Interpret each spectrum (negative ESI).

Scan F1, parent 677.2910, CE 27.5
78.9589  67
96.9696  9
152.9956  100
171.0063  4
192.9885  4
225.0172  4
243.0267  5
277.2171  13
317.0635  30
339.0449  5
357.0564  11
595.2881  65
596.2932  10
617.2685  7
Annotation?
Unknown.

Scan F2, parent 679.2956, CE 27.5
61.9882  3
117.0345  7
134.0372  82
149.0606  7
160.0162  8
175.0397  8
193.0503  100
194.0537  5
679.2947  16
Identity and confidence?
Unassigned.

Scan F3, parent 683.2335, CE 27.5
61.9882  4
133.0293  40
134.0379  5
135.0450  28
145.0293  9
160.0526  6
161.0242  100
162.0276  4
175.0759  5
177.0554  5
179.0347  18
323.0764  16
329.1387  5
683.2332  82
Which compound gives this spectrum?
C35H39O14-; most likely C35H40O14 as [M-H]-. No structure assigned. Likely class: Lignan glycosides. Confidence 0.98.

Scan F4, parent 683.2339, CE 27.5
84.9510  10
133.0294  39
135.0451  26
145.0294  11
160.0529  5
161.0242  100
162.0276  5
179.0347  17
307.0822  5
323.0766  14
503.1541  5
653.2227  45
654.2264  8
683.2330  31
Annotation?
C35H39O14-; most likely C35H40O14 as [M-H]-. No structure assigned. Likely class: Lignan glycosides. Confidence 0.98.

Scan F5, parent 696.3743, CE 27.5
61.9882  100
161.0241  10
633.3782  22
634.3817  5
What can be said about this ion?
Unassigned.

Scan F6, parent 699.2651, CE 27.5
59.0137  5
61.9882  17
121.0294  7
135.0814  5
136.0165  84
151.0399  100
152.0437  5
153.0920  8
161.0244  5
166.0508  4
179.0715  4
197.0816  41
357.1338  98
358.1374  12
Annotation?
Composition C36H43O14-; not identified further. Likely class: Lignan glycosides. Confidence 0.98.

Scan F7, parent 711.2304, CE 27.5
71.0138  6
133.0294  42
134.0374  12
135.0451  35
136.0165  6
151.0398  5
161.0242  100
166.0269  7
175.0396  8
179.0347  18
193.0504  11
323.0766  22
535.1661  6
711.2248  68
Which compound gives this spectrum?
Unassigned.

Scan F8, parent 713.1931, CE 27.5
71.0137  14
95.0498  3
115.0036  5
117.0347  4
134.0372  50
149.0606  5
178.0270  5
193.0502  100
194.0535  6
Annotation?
Composition C31H37O19-; not identified further. Confidence 0.97.

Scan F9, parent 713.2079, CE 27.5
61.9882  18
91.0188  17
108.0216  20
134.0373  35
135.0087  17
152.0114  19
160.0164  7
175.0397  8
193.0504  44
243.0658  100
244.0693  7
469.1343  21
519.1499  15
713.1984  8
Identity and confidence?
No confident match or formula.

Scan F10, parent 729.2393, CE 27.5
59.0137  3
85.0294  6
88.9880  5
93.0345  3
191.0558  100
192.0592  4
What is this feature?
Not annotated.

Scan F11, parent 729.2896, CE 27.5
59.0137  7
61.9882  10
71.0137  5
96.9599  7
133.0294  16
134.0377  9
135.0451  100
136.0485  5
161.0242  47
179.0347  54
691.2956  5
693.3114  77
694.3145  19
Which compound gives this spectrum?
Unassigned.

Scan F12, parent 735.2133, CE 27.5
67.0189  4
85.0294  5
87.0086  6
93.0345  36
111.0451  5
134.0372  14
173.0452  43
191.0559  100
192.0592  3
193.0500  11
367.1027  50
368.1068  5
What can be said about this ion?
Composition C34H39O18-; not identified further. Likely class: Organooxygen compounds. Confidence 1.00.

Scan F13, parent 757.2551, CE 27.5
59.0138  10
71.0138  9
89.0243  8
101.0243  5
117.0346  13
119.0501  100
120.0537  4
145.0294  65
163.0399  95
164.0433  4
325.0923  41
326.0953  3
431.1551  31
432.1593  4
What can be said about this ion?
Composition C34H45O19-; not identified further. Confidence 0.99.

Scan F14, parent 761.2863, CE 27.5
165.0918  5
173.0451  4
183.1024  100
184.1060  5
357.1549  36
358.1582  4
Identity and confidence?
No annotation.

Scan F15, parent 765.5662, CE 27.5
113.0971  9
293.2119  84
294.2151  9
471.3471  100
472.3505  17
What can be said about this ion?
Unknown.

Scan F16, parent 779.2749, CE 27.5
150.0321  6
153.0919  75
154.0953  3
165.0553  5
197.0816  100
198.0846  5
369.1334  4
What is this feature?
Unknown.

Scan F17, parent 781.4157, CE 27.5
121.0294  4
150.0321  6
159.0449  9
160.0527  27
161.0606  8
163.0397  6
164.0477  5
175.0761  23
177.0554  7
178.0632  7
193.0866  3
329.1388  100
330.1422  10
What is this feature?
No annotation.

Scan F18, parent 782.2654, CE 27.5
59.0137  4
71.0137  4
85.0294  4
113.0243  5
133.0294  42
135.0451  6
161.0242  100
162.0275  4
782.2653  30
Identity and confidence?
Unknown.

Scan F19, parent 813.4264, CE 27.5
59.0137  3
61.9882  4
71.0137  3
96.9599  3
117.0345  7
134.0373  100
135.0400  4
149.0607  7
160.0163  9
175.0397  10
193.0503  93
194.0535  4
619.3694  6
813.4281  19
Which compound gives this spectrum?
Unknown.

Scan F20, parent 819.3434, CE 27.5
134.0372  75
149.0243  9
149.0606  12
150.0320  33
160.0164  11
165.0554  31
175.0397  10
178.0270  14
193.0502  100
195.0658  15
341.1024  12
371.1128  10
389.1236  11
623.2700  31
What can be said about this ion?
No annotation.

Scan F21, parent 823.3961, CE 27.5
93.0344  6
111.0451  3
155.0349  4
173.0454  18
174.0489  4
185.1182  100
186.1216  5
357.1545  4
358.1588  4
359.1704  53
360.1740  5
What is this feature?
No annotation.

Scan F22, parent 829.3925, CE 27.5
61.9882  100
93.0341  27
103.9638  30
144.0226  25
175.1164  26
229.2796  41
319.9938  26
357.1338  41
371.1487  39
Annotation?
No annotation.

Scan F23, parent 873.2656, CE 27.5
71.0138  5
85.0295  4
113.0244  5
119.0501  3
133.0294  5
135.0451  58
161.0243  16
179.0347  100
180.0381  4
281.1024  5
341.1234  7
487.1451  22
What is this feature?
No annotation.

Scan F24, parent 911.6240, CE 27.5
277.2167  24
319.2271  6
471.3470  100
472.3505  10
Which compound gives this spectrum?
Unknown.

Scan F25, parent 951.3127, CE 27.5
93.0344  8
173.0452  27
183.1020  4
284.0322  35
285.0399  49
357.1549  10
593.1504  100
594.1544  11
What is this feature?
Unknown.

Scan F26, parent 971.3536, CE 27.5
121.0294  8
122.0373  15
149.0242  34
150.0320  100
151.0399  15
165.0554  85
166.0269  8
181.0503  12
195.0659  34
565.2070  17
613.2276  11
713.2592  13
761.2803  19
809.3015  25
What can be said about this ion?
C48H59O21-; most likely C48H60O21 as [M-H]-. No structure assigned. Likely class: Lignan glycosides. Confidence 0.98.

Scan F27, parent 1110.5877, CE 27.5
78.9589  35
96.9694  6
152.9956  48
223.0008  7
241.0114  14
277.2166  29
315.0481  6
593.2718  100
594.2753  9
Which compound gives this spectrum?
No confident match or formula.

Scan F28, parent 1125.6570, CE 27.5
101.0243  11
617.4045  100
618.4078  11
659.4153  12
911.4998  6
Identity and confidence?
No confident match or formula.

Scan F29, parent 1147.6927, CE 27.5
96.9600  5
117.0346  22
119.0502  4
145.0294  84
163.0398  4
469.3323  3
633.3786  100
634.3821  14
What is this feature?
Unassigned.

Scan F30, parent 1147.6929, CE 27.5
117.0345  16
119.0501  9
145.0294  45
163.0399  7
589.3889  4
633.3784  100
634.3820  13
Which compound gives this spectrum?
No confident match or formula.

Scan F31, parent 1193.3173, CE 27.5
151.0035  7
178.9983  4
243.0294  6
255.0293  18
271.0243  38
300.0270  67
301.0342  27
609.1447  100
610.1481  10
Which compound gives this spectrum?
Not annotated.

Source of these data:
Species named by the depositors: Osmanthus fragrans
Acquired on: Q Exactive
Project: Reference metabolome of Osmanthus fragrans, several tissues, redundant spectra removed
